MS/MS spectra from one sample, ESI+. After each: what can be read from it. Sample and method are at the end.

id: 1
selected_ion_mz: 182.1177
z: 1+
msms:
  182.1177: 39  # C10H16NO2+ (precursor)
  164.1070: 10  # C10H14NO+ (H2O lost)
  140.9512: 3
  136.0764: 2
  123.0998: 4
  122.0965: 100  # C8H12N+ (C2H4O2 lost)
  118.9673: 3
Call: The ion is C10H16NO2+. Estimated probability 1.00. Retention 4.1 min.

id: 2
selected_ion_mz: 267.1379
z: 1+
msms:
  267.1377: 27  # C18H19O2+ (precursor)
  173.0965: 7  # C12H13O+ (C6H6O lost)
  159.0802: 16  # C11H11O+ (C7H8O lost)
  147.0807: 18  # C10H11O+ (C8H8O lost)
  133.0649: 33  # C9H9O+ (C9H10O lost)
  121.0648: 7  # C8H9O+ (C10H10O lost)
  107.0492: 100  # C7H7O+ (C11H12O lost)
Call: The ion is C18H19O2+. Estimated probability 1.00. Retention 3.7 min.

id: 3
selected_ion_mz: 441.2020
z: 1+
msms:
  265.1547: 27  # C14H21N2O3+ (*NCCCCNC(=O)C=Cc1ccc(O)c(OC)c1)
  235.9190: 2
  178.0581: 4
  177.0546: 100  # C10H9O3+ feruloyl acylium
  145.0287: 21  # C9H5O2+
  72.0812: 2
  61.9148: 2
Call: Best structure, with high confidence: Diferuloyl putrescine, COc1cc(C=CC(=O)NCCCCNC(=O)C=Cc2ccc(O)c(OC)c2)ccc1O (C24H28N2O6, [M+H]+). Estimated probability 0.95. Retention 3.8 min.
Chance of each structure for C24H28N2O6 [M+H]+: 95% Diferuloyl putrescine, COc1cc(C=CC(=O)NCCCCNC(=O)C=Cc2ccc(O)c(OC)c2)ccc1O; 5% none of these

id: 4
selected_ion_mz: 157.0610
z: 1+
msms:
  157.0609: 82  # C6H9N2O3+ (precursor)
  132.0655: 6
  129.0658: 21  # C5H9N2O2+ (CO lost)
  114.0550: 26  # C5H8NO2+ (HNCO lost)
  98.0318: 3
  97.0285: 100  # C5H5O2+ (CH4N2O lost)
  86.0602: 19  # C4H8NO+ (C2HNO2 lost)
  71.0494: 2
  69.0338: 13  # C4H5O+ (C2H4N2O2 lost)
  68.9974: 5  # C3HO2+ (C3H8N2O lost)
  61.0401: 2
Call: The ion is C6H9N2O3+. Class: Diazines. Possibly formed in the source. Estimated probability 1.00. Retention 4.0 min.

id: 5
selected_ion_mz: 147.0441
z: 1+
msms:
  147.0442: 93  # C9H7O2+ (precursor)
  130.0295: 4
  128.9507: 2
  124.0156: 10
  123.9644: 22
  120.0531: 3
  119.0861: 16
  119.0492: 100  # C8H7O+ (CO lost)
  105.0700: 19
  91.0542: 46  # C7H7+ (C2O2 lost)
  84.0814: 4
  84.0449: 3
  64.9277: 5
Call: The ion is C9H7O2+. Estimated probability 1.00. Retention 3.9 min.

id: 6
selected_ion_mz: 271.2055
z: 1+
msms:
  271.2050: 100  # C19H27O+ (precursor)
  253.1953: 37  # C19H25+ (H2O lost)
  211.1494: 7
  207.0335: 10
  171.1168: 12  # C13H15+ (C6H12O lost)
  161.0963: 7  # C11H13O+ (C8H14 lost)
  159.1180: 5
  145.1012: 7  # C11H13+ (C8H14O lost)
  81.0699: 5  # C6H9+ (C13H18O lost)
  76.0684: 5
Call: The ion is C19H27O+. Class: Steroids and steroid derivatives. Estimated probability 1.00. Retention 3.7 min.
Chance of each structure: 20% CC12CCC3C(=CC=C4CCCCC43C)C1CCC2=O as [M+H]+; 9% Dehydroepiandrosterone, CC12CCC3C(CC=C4CC(O)CCC43C)C1CCC2=O as [M+H-H2O]+; 6% CC1=CC2=CCC3C(CCC4(C)C(=O)CCC34)C2CC1 as [M+H]+; 3% CC12CCC(O)CC1CCC1C2CC(O)C2(C)C(=O)CCC12 as [M+H-2H2O]+; 3% CC12CC(O)C3C(CCC4CC(O)CCC43C)C1CCC2=O as [M+H-2H2O]+; 59% none of these

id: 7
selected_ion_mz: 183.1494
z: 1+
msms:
  183.1491: 9  # C10H19N2O+ (precursor)
  155.1544: 6  # C9H19N2+ (CO lost)
  118.9675: 4
  113.0710: 100  # C5H9N2O+ (C5H10 lost)
  96.0444: 17  # C5H6NO+ (C5H13N lost)
  86.0966: 13  # C5H12N+ (C5H7NO lost)
  71.0859: 6  # C5H11+ (C5H8N2O lost)
  70.0655: 5  # C4H8N+ (C6H11NO lost)
Call: The ion is C10H19N2O+. Estimated probability 1.00. Retention 3.9 min.

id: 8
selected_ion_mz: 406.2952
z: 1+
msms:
  406.2955: 100  # C24H40NO4+ (precursor)
  389.2876: 10
  388.2847: 47  # C24H38NO3+ (H2O lost)
  370.2739: 2  # C24H36NO2+ (2 H2O lost)
  353.2485: 8  # C24H33O2+ (2 H2O + NH3 lost)
  193.2071: 2
  161.1328: 3  # C12H17+
  159.1165: 4  # C12H15+
  157.1019: 2  # C12H13+
  135.1171: 3  # C10H15+
  133.1011: 2  # C10H13+
  105.0695: 2  # C8H9+
  93.0698: 3  # C7H9+
  81.0700: 2  # C6H9+
Call: Ion C24H40NO4+, likely [M+H]+ of C24H39NO4; structure open. Estimated probability 0.86. Retention 3.8 min.
Chance of each structure for C24H39NO4 [M+H]+: 14% CC(CCC(=O)O)C1CCC2C3NC(=O)CC4CC(O)CCC4(C)C3CCC12C; 10% CC(CCC(=O)O)C1CCC2C3C(=NO)CC4CC(O)CCC4(C)C3CCC12C; 4% CC(CCC(=O)O)C1CCC2C3CCC4CC(O)CCC4(C)C3CC(=O)NC12C; 72% none of these

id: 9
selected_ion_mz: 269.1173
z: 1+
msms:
  269.1172: 55  # C17H17O3+ (precursor)
  251.1066: 40  # C17H15O2+ (H2O lost)
  227.1392: 21
  227.1102: 3
  176.0786: 4
  175.0755: 100  # C11H11O2+ (C6H6O lost)
  157.0611: 74
  143.0864: 3
  121.0654: 5  # C8H9O+ (C9H8O2 lost)
  110.9111: 3
  107.0497: 6  # C7H7O+ (C10H10O2 lost)
  97.0289: 4  # C5H5O2+ (C12H12O lost)
  71.9140: 2
Call: The ion is C17H17O3+. Estimated probability 1.00. Retention 4.1 min.
Chance of each structure for C17H18O4 [M+H-H2O]+: 30% Diphenolic acid, CC(CCC(=O)O)(c1ccc(O)cc1)c1ccc(O)cc1; 70% none of these

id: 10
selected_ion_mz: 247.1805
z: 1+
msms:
  247.1814: 35  # C15H23N2O+ (precursor)
  126.0916: 12  # C7H12NO+ (C8H11N lost)
  122.0965: 100  # C8H12N+ (C7H11NO lost)
  121.0890: 4
  83.0858: 13  # C6H11+ (C9H12N2O lost)
  55.0547: 3
Call: The ion is C15H23N2O+. Estimated probability 0.98. Retention 4.1 min.

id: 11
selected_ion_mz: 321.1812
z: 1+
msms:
  303.1696: 29  # C17H23N2O3+ (H2O lost)
  275.1765: 38  # C16H23N2O2+ (CH2O2 lost)
  259.2591: 4
  196.0968: 26  # C10H14NO3+ (C7H11NO lost)
  179.1042: 5
  178.0862: 62  # C10H12NO2+ (C7H13NO2 lost)
  168.1020: 100  # C9H14NO2+ (C8H11NO2 lost)
  151.0947: 5
  150.0913: 80  # C9H12NO+ (C8H13NO3 lost)
  136.0760: 20  # C8H10NO+ (C9H15NO3 lost)
  127.1439: 5
  126.0914: 36  # C7H12NO+ (C10H13NO3 lost)
  108.0808: 65  # C7H10N+
  83.0858: 11  # C6H11+
Call: Ion C17H25N2O4+, likely [M+H]+ of C17H24N2O4; structure open. Estimated probability 0.91. Retention 3.7 min.

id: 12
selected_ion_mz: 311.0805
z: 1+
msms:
  311.0806: 100  # C12H15N4O4S+ (precursor)
  245.1034: 19  # C12H13N4O2+ (H2O2S lost)
  230.0799: 3
  218.0231: 14  # C6H8N3O4S+ (C6H7N lost)
  173.0583: 4
  157.0813: 3
  156.0769: 92  # C6H10N3O2+ (C6H5NO2S lost)
  156.0114: 73  # C6H6NO2S+ (C6H9N3O2 lost)
  155.0690: 6
  154.0613: 4  # C6H8N3O2+ (C6H7NO2S lost)
  127.0502: 3  # C5H7N2O2+ (C7H8N2O2S lost)
  108.0444: 42  # C6H6NO+
  92.0495: 7  # C6H6N+
  68.0499: 6
Call: Level 2: Sulfadimethoxine | C12H14N4O4S | [M+H]+ | COc1cc(NS(=O)(=O)c2ccc(N)cc2)nc(OC)n1 Ambiguous: Sulfadoxine (COc1ncnc(NS(=O)(=O)c2ccc(N)cc2)c1OC) fits too. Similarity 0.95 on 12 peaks. Retention 3.6 min.

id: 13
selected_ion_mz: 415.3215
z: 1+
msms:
  415.3213: 100  # C27H43O3+ (precursor)
  397.3103: 38  # C27H41O2+ (H2O lost)
  379.2991: 31  # C27H39O+ (2 H2O lost)
  271.2061: 8  # C19H27O+ (C8H16O2 lost)
  253.1951: 13  # C19H25+ (C8H18O3 lost)
  199.1486: 8  # C15H19+
  197.1328: 9  # C15H17+
  157.1017: 7  # C12H13+
  145.1015: 11  # C11H13+
  109.1012: 27  # C8H13+
  107.0859: 8  # C8H11+
  95.0861: 9  # C7H11+
  81.0699: 7  # C6H9+
  64.9779: 12
Call: The ion is C27H43O3+. Estimated probability 1.00. Retention 4.0 min.

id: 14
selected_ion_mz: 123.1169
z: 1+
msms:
  123.1168: 54  # C9H15+ (precursor)
  107.0729: 4
  100.0243: 4
  95.0857: 15  # C7H11+ (C2H4 lost)
  95.0492: 21
  88.0233: 11
  81.0701: 100  # C6H9+ (C3H6 lost)
  79.0546: 8  # C6H7+ (C3H8 lost)
  79.0181: 21
  72.9374: 5
  70.0129: 5
  67.0546: 20  # C5H7+ (C4H8 lost)
  57.0704: 7  # C4H9+ (C5H6 lost)
  56.9653: 7
Call: The ion is C9H15+. Estimated probability 1.00. Retention 4.1 min.

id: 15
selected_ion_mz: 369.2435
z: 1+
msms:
  369.2435: 100  # C24H33O3+ (precursor)
  351.2316: 100  # C24H31O2+ (H2O lost)
  333.2208: 34  # C24H29O+ (2 H2O lost)
  323.2375: 8  # C23H31O+ (CH2O2 lost)
  315.2125: 10
  235.1478: 10  # C18H19+ (C6H14O3 lost)
  227.1431: 11  # C16H19O+ (C8H14O2 lost)
  209.1331: 35  # C16H17+ (C8H16O3 lost)
  195.1181: 10
  175.1121: 10  # C12H15O+ (C12H18O2 lost)
  155.0858: 9  # C12H11+
  119.0859: 9  # C9H11+
  107.0854: 12  # C8H11+
  95.0858: 9  # C7H11+
Call: The ion is C24H33O3+. Estimated probability 0.97. Retention 4.0 min.
Chance of each structure: 10% 12alpha-hydroxy-3-oxochola-4,6-dien-24-oate, CC(CCC(=O)O)C1CCC2C3C=CC4=CC(=O)CCC4(C)C3CC(O)C12C as [M+H-H2O]+; 6% CC(CCC(=O)O)C1CCC2C3C(=CC(O)C12C)C1(C)CCC(O)C=C1CC3O as [M+H-2H2O]+; 84% none of these

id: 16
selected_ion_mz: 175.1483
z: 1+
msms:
  175.1482: 100  # C13H19+ (precursor)
  157.1017: 4
  151.9374: 6
  148.1203: 3
  147.1167: 12  # C11H15+ (C2H4 lost)
  139.0251: 3
  135.0436: 4
  133.1014: 43  # C10H13+ (C3H6 lost)
  119.0855: 36  # C9H11+ (C4H8 lost)
  105.0701: 12  # C8H9+ (C5H10 lost)
  95.0854: 4  # C7H11+ (C6H8 lost)
  81.0699: 5  # C6H9+ (C7H10 lost)
Call: The ion is C13H19+. Estimated probability 1.00. Retention 3.8 min.

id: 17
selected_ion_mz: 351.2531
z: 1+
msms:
  333.2438: 52  # C21H33O3+ (H2O lost)
  315.2320: 100  # C21H31O2+ (2 H2O lost)
  297.2208: 91  # C21H29O+ (3 H2O lost)
  279.2116: 48  # C21H27+ (H8O4 lost)
  159.1170: 46  # C12H15+ (C9H20O4 lost)
  147.1167: 54  # C11H15+
  135.1168: 34  # C10H15+
  133.1012: 58  # C10H13+
  121.1012: 41  # C9H13+
  119.0854: 37  # C9H11+
  107.0855: 58  # C8H11+
  105.0696: 36  # C8H9+
  95.0856: 39  # C7H11+
  93.0700: 36  # C7H9+
Call: Ion C21H35O4+, likely [M+H]+ of C21H34O4; structure open. Estimated probability 0.95. Retention 4.0 min.
Chance of each structure for C21H34O4 [M+H]+: 30% 3alpha,20alpha,21-Trihydroxy-5beta-pregnane-11-one, CC12CC(=O)C3C(CCC4CC(O)CCC43C)C1CCC2C(O)CO; 7% Pregnanetriolone, CC(O)C1(O)CCC2C3CCC4CC(O)CCC4(C)C3C(=O)CC21C; 63% none of these

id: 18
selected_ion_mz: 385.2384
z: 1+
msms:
  385.2377: 100  # C24H33O4+ (precursor)
  367.2274: 39  # C24H31O3+ (H2O lost)
  349.2181: 13
  339.2326: 24  # C23H31O2+ (CH2O2 lost)
  332.9524: 9
  308.0923: 6
  273.1493: 30  # C17H21O3+ (C7H12O lost)
  245.1534: 7  # C16H21O2+ (C8H12O2 lost)
  227.1429: 9  # C16H19O+ (C8H14O3 lost)
  173.0953: 7  # C12H13O+
  148.0045: 6
  81.0704: 8  # C6H9+
  67.0549: 8  # C5H7+
  55.0549: 6  # C4H7+
Call: The ion is C24H33O4+. Estimated probability 0.99. Retention 4.0 min.

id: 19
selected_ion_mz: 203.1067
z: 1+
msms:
  203.1067: 100  # C13H15O2+ (precursor)
  175.1124: 2  # C12H15O+ (CO lost)
  175.0759: 2  # C11H11O2+ (C2H4 lost)
  162.0670: 2
  161.0599: 26  # C10H9O2+ (C3H6 lost)
  154.8370: 1
  149.0595: 6  # C9H9O2+ (C4H6 lost)
  147.0452: 1
  137.0596: 2  # C8H9O2+ (C5H6 lost)
  123.0439: 11  # C7H7O2+ (C6H8 lost)
  115.0283: 1
  93.0698: 1  # C7H9+ (C6H6O2 lost)
Call: The ion is C13H15O2+. Possibly formed in the source. Estimated probability 0.99. Retention 3.7 min.

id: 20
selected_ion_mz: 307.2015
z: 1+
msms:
  307.2023: 7  # C17H27N2O3+ (precursor)
  247.1804: 18  # C15H23N2O+ (C2H4O2 lost)
  183.1208: 5
  182.1176: 100  # C10H16NO2+ (C7H11NO lost)
  164.1069: 11  # C10H14NO+ (C7H13NO2 lost)
  126.0912: 7  # C7H12NO+ (C10H15NO2 lost)
  122.0964: 36  # C8H12N+ (C9H15NO3 lost)
  83.0856: 5  # C6H11+
  55.0546: 3
Call: Best ion formula, uncertain: C17H27N2O3+. Estimated probability 0.51. Retention 4.1 min.

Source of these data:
Organism: Rattus
MS platform: Q Exactive
Preparation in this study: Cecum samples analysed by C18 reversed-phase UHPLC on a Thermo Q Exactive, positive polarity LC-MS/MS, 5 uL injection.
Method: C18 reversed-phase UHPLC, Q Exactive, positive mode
Material: cecum
Project: SEED - Rat Cecum
Keywords: SEED, CMI, rat, cecum
MassIVE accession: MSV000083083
